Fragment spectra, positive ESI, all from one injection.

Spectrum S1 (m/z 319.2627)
moz:67.055 | ab:151 | id:C5H7+
moz:69.034 | ab:44 | id:C4H5O+
moz:69.070 | ab:41 | id:C5H9+
moz:79.054 | ab:79 | id:C6H7+
moz:81.070 | ab:196 | id:C6H9+
moz:87.044 | ab:320 | id:C4H7O2+
moz:91.054 | ab:82 | id:C7H7+
moz:93.070 | ab:151 | id:C7H9+
moz:95.049 | ab:251 | id:C6H7O+
moz:95.085 | ab:242 | id:C7H11+
moz:107.085 | ab:84 | id:C8H11+
moz:109.101 | ab:45 | id:C8H13+
moz:113.060 | ab:999 | id:C6H9O2+
moz:121.101 | ab:87 | id:C9H13+
moz:131.086 | ab:43 | id:C10H11+
moz:133.101 | ab:81 | id:C10H13+
moz:135.117 | ab:79 | id:C10H15+
moz:139.075 | ab:41 | id:C8H11O2+
moz:147.117 | ab:75 | id:C11H15+
Assignment: Composition C21H35O2+; not identified further. Observed at 7.0 min.

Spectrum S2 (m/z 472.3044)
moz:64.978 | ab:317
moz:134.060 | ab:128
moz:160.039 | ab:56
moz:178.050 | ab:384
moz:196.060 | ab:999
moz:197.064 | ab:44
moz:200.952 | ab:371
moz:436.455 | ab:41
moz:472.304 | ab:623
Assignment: Not annotated. Observed at 7.0 min.

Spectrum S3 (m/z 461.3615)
moz:69.070 | ab:52 | id:C5H9+
moz:81.070 | ab:155 | id:C6H9+
moz:95.085 | ab:114 | id:C7H11+
moz:109.101 | ab:117 | id:C8H13+
moz:123.117 | ab:45 | id:C9H15+
moz:149.096 | ab:56 | id:C10H13O+
moz:163.112 | ab:47 | id:C11H15O+
moz:164.083 | ab:68
moz:165.091 | ab:999 | id:C10H13O2+
moz:177.091 | ab:42 | id:C11H13O2+
moz:205.122 | ab:123 | id:C13H17O2+
moz:426.349 | ab:116 | id:C29H46O2+•
moz:443.349 | ab:50
moz:444.358 | ab:62
Assignment: Composition C29H49O4+; not identified further. Class: Prenol lipids. Observed at 7.0 min.

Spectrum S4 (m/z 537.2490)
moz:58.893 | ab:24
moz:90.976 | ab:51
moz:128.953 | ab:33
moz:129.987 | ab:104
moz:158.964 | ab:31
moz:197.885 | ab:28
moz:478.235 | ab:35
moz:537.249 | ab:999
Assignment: No confident match or formula. Observed at 7.0 min.

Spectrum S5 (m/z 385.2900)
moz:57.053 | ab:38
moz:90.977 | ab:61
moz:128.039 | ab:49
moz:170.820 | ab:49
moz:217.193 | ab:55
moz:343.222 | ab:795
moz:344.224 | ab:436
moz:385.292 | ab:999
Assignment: No annotation. Observed at 7.0 min.

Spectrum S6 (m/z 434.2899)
moz:55.055 | ab:43 | id:C4H7+
moz:57.070 | ab:169 | id:C4H9+
moz:67.055 | ab:93 | id:C5H7+
moz:69.070 | ab:136 | id:C5H9+
moz:71.086 | ab:204 | id:C5H11+
moz:81.070 | ab:223 | id:C6H9+
moz:83.086 | ab:151 | id:C6H11+
moz:95.085 | ab:164 | id:C7H11+
moz:97.101 | ab:154 | id:C7H13+
moz:107.086 | ab:58 | id:C8H11+
moz:109.101 | ab:120 | id:C8H13+
moz:111.117 | ab:76 | id:C8H15+
moz:121.101 | ab:51 | id:C9H13+
moz:123.117 | ab:106 | id:C9H15+
moz:133.101 | ab:61 | id:C10H13+
moz:136.039 | ab:999 | id:C7H6NO2+
moz:141.127 | ab:182 | id:C9H17O+
moz:154.050 | ab:306 | id:C7H8NO3+
moz:245.226 | ab:68 | id:C18H29+
moz:263.237 | ab:62 | id:C18H31O+
moz:299.257 | ab:57 | id:C18H35O3+
moz:416.279 | ab:108 | id:C25H38NO4+ (H2O lost)
moz:434.292 | ab:46 | id:C25H40NO5+ (precursor)
Assignment: Composition C25H40NO5+; not identified further. Observed at 7.0 min.

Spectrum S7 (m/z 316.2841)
moz:55.055 | ab:112 | id:C4H7+
moz:57.070 | ab:526 | id:C4H9+
moz:67.055 | ab:191 | id:C5H7+
moz:69.070 | ab:366 | id:C5H9+
moz:71.086 | ab:541 | id:C5H11+
moz:79.054 | ab:99 | id:C6H7+
moz:81.070 | ab:641 | id:C6H9+
moz:83.086 | ab:412 | id:C6H11+
moz:95.086 | ab:310 | id:C7H11+
moz:97.101 | ab:519 | id:C7H13+
moz:107.085 | ab:228 | id:C8H11+
moz:109.101 | ab:312 | id:C8H13+
moz:111.117 | ab:238 | id:C8H15+
moz:119.085 | ab:50 | id:C9H11+
moz:121.101 | ab:70 | id:C9H13+
moz:123.117 | ab:355 | id:C9H15+
moz:125.096 | ab:49 | id:C8H13O+
moz:125.132 | ab:136 | id:C9H17+
moz:133.101 | ab:120 | id:C10H13+
moz:135.117 | ab:55 | id:C10H15+
moz:137.133 | ab:50 | id:C10H17+
moz:141.127 | ab:622 | id:C9H17O+
moz:147.117 | ab:132 | id:C11H15+
moz:149.133 | ab:60 | id:C11H17+
moz:151.112 | ab:58 | id:C10H15O+
moz:161.133 | ab:137 | id:C12H17+
moz:163.148 | ab:49 | id:C12H19+
moz:165.128 | ab:57 | id:C11H17O+
moz:175.148 | ab:112
moz:179.179 | ab:57
moz:245.227 | ab:293 | id:C18H29+ (H9NO3 lost)
moz:253.252 | ab:168 | id:C17H33O+ (CH5NO2 lost)
moz:263.237 | ab:350 | id:C18H31O+ (2 H2O + NH3 lost)
moz:281.247 | ab:152 | id:C18H33O2+ (H2O + NH3 lost)
moz:299.257 | ab:999 | id:C18H35O3+ (NH3 lost)
moz:300.261 | ab:121
Assignment: Composition C18H38NO3+; not identified further. Class: Fatty Acyls. Observed at 7.0 min.

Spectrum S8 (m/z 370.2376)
moz:84.081 | ab:109 | id:C5H10N+
moz:86.096 | ab:555 | id:C5H12N+
moz:90.977 | ab:111
moz:98.096 | ab:315 | id:C6H12N+
moz:98.103 | ab:45
moz:112.076 | ab:117 | id:C6H10NO+
moz:122.950 | ab:51
moz:135.044 | ab:677 | id:C8H7O2+
moz:161.061 | ab:78
moz:162.138 | ab:50
moz:296.162 | ab:55
moz:343.100 | ab:48
moz:370.237 | ab:999 | id:C23H32NO3+ (precursor)
Assignment: Likely formula C23H31NO3 ([M+H]+, ion C23H32NO3+). Class: Benzodioxoles. Observed at 7.1 min.
Structure candidates for C23H31NO3 [M+H]+, most likely first: O=C(C=CC=CCCCCCCc1ccc2c(c1)OCO2)N1CCCCC1: 0.30 | not listed: 0.70

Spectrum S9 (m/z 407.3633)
moz:81.070 | ab:53 | id:C6H9+
moz:86.097 | ab:470 | id:C5H12N+
moz:128.107 | ab:363 | id:C7H14NO+
moz:145.134 | ab:999 | id:C7H17N2O+
moz:268.142 | ab:41
moz:407.362 | ab:297 | id:C25H47N2O2+ (precursor)
Assignment: Likely formula C25H46N2O2 ([M+H]+, ion C25H47N2O2+). Class: Carboximidic acids and derivatives. Observed at 7.1 min.

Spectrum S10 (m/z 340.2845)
moz:60.045 | ab:310 | id:C2H6NO+
moz:68.085 | ab:50
moz:69.070 | ab:104 | id:C5H9+
moz:70.960 | ab:47
moz:78.917 | ab:55
moz:83.086 | ab:100 | id:C6H11+
moz:86.019 | ab:55
moz:86.060 | ab:60 | id:C4H8NO+
moz:90.977 | ab:87
moz:95.086 | ab:64 | id:C7H11+
moz:97.101 | ab:62 | id:C7H13+
moz:109.101 | ab:53 | id:C8H13+
moz:137.096 | ab:64 | id:C9H13O+
moz:142.159 | ab:63 | id:C9H20N+
moz:263.236 | ab:67
moz:294.083 | ab:61
moz:298.275 | ab:101 | id:C18H36NO2+ (C2H2O lost)
moz:340.285 | ab:999 | id:C20H38NO3+ (precursor)
Assignment: Composition C20H38NO3+; not identified further. Observed at 7.1 min.

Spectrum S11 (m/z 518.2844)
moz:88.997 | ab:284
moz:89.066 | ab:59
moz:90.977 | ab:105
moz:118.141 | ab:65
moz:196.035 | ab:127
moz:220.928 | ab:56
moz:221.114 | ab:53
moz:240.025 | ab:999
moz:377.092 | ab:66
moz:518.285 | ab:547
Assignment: No annotation. Observed at 7.1 min.

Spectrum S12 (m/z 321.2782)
moz:55.055 | ab:269 | id:C4H7+
moz:57.070 | ab:77 | id:C4H9+
moz:67.055 | ab:830 | id:C5H7+
moz:69.034 | ab:146 | id:C4H5O+
moz:69.070 | ab:375 | id:C5H9+
moz:71.050 | ab:65 | id:C4H7O+
moz:79.054 | ab:309 | id:C6H7+
moz:81.034 | ab:235 | id:C5H5O+
moz:81.070 | ab:999 | id:C6H9+
moz:83.086 | ab:230 | id:C6H11+
moz:87.044 | ab:452 | id:C4H7O2+
moz:91.054 | ab:232 | id:C7H7+
moz:93.070 | ab:430 | id:C7H9+
moz:95.049 | ab:106 | id:C6H7O+
moz:95.086 | ab:976 | id:C7H11+
moz:97.065 | ab:104 | id:C6H9O+
moz:97.101 | ab:131 | id:C7H13+
moz:105.070 | ab:175 | id:C8H9+
moz:107.086 | ab:280 | id:C8H11+
moz:109.101 | ab:348 | id:C8H13+
moz:113.060 | ab:444 | id:C6H9O2+
moz:119.086 | ab:225 | id:C9H11+
moz:121.101 | ab:355 | id:C9H13+
moz:123.117 | ab:170 | id:C9H15+
moz:131.085 | ab:108 | id:C10H11+
moz:133.101 | ab:224 | id:C10H13+
moz:135.117 | ab:189 | id:C10H15+
moz:137.132 | ab:70 | id:C10H17+
moz:145.101 | ab:83 | id:C11H13+
moz:147.116 | ab:107 | id:C11H15+
moz:149.133 | ab:73 | id:C11H17+
moz:159.117 | ab:61 | id:C12H15+
moz:161.133 | ab:84 | id:C12H17+
moz:163.148 | ab:75 | id:C12H19+
moz:184.889 | ab:247
moz:321.279 | ab:435 | id:C21H37O2+ (precursor)
Assignment: Composition C21H37O2+; not identified further. Observed at 7.2 min.

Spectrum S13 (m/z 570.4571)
moz:89.060 | ab:999 | id:C4H9O2+
moz:90.976 | ab:44
moz:133.086 | ab:668 | id:C6H13O3+
moz:177.112 | ab:196 | id:C8H17O4+
moz:371.229 | ab:190 | id:C16H35O9+
Assignment: Likely formula C29H60O9 ([M+NH4]+, ion C29H64NO9+). Class: Organooxygen compounds. Observed at 7.2 min.
Structure candidates for C29H60O9 [M+NH4]+, most likely first: CCCCCCCCCCCC(C)OCCOCCOCCOCCOCCOCCOCCOCCO: 0.26 | CCCCCCCCCCCCCOCCOCCOCCOCCOCCOCCOCCOCCO: 0.14 | CCCCCCCCCCC(CC)OCCOCCOCCOCCOCCOCCOCCOCCO (in silico): 0.04 | CCCCCCC(CCCCCC)OCCOCCOCCOCCOCCOCCOCCOCCO (in silico): 0.03 | not listed: 0.53

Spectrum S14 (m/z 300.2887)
moz:62.060 | ab:999 | id:C2H8NO+
moz:71.086 | ab:63 | id:C5H11+
moz:89.060 | ab:75
moz:131.105 | ab:54
moz:133.086 | ab:81
moz:283.262 | ab:117 | id:C18H35O2+ (NH3 lost)
moz:293.282 | ab:55
moz:300.289 | ab:119 | id:C18H38NO2+ (precursor)
Assignment: Fragments are those of a N-acylethanolamine. Mass fits NAE 16:0, C18H37NO2, as [M+H]+. Observed at 7.2 min.

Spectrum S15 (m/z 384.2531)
moz:57.070 | ab:101 | id:C4H9+
moz:86.097 | ab:336 | id:C5H12N+
moz:131.050 | ab:102 | id:C9H7O+
moz:135.044 | ab:999 | id:C8H7O2+
moz:161.060 | ab:93 | id:C10H9O2+
moz:173.060 | ab:58 | id:C11H9O2+
moz:175.076 | ab:72 | id:C11H11O2+
moz:187.075 | ab:102 | id:C12H11O2+
moz:283.169 | ab:143 | id:C19H23O2+
moz:384.253 | ab:445 | id:C24H34NO3+ (precursor)
Assignment: Level 2: guineensine | C24H33NO3 | [M+H]+ | CC(C)CNC(=O)C=CC=CCCCCCCC=Cc1ccc2c(c1)OCO2 Chain isomers are possible. Observed at 7.2 min.

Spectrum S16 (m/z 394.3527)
moz:57.070 | ab:41 | id:C4H9+
moz:85.101 | ab:41 | id:C6H13+
moz:89.060 | ab:950
moz:90.976 | ab:43
moz:133.086 | ab:511
moz:177.112 | ab:50
moz:195.123 | ab:999 | id:C8H19O5+
moz:241.946 | ab:41
moz:377.331 | ab:45
Assignment: Likely formula C21H44O5 ([M+NH4]+, ion C21H48NO5+). Class: Organooxygen compounds. Observed at 7.2 min.
Structure candidates for C21H44O5 [M+NH4]+, most likely first: 2-[2-[2-(2-tridecoxyethoxy)ethoxy]ethoxy]ethanol, CCCCCCCCCCCCCOCCOCCOCCOCCO: 0.13 | 2-[2-[2-(2-tridecan-7-yloxyethoxy)ethoxy]ethoxy]ethanol, CCCCCCC(CCCCCC)OCCOCCOCCOCCO: 0.06 | CCCCCCCCCCCC(C)OCCOCCOCCOCCO (in silico): 0.04 | not listed: 0.77

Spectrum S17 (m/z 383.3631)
moz:72.045 | ab:41 | id:C3H6NO+
moz:86.097 | ab:452 | id:C5H12N+
moz:128.107 | ab:443 | id:C7H14NO+
moz:145.134 | ab:999 | id:C7H17N2O+
moz:324.326 | ab:58 | id:C21H42NO+ (C2H5NO lost)
moz:341.353 | ab:56 | id:C21H45N2O+ (C2H2O lost)
moz:383.364 | ab:324 | id:C23H47N2O2+ (precursor)
Assignment: Likely formula C23H46N2O2 ([M+H]+, ion C23H47N2O2+). Observed at 7.4 min.
Structure candidates for C23H46N2O2 [M+H]+, most likely first: CCCCCCCCCCCCCCCC(=O)NCCCCCNC(C)=O (in silico): 0.19 | not listed: 0.81

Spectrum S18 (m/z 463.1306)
moz:73.047 | ab:55
moz:90.977 | ab:122
moz:91.057 | ab:285 | id:C4H11S+
moz:167.055 | ab:108
moz:223.064 | ab:592
moz:225.044 | ab:564
moz:227.022 | ab:110
moz:268.759 | ab:58
moz:268.979 | ab:58
moz:283.029 | ab:61
moz:299.061 | ab:999 | id:C16H13NO3S+•
moz:359.028 | ab:66 | id:C17H9F2N2O3S+
moz:395.456 | ab:60
moz:408.159 | ab:70
Assignment: Composition C23H22F3N2O3S+; not identified further. Observed at 7.4 min.

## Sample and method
Species: Homo sapiens
Acquired on: Q Exactive
Preparation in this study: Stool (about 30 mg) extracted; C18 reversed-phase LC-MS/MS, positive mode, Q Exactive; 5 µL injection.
Sample: clinical group: inflammatory bowel disease; method: C18 reversed-phase, positive mode, Q Exactive; material: feces
Study: SEED - Hyperbaric
Tags: stool
